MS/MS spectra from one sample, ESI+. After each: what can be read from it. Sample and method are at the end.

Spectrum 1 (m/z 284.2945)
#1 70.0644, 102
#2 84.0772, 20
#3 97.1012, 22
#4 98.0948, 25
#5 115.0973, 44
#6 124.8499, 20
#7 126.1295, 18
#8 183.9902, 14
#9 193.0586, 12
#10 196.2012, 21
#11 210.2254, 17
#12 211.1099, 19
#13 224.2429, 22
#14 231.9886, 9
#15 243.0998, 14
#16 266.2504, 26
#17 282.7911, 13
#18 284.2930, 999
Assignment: Ion formula C18H38NO+; adduct and structure open. Confidence 0.93. Elutes at 7.7 min.
Peak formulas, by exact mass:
  284.2930 = C18H38NO+ (precursor)
  126.1295 = C8H16N+ (loss of C10H22O)
  98.0948 = C6H12N+ (loss of C12H26O)
  97.1012 = C7H13+ (loss of C11H25NO)
  70.0644 = C4H8N+

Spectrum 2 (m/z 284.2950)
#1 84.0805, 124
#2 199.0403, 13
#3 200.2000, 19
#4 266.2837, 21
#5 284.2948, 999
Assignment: Ion formula C18H38NO+; adduct and structure open. Confidence 0.99. Elutes at 7.6 min.
Peak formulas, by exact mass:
  284.2948 = C18H38NO+ (precursor)
  266.2837 = C18H36N+ (loss of H2O)
  200.2000 = C12H26NO+ (loss of C6H12)
  84.0805 = C5H10N+

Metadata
MS platform: Maxis II HD Bruker q-TOF
Preparation in this study: Pooled pure compounds per plate column, analysed by LC-ESI-MS/MS on a Maxis II HD Bruker q-TOF in positive mode with one LC method.
This injection: run type: standard
Study: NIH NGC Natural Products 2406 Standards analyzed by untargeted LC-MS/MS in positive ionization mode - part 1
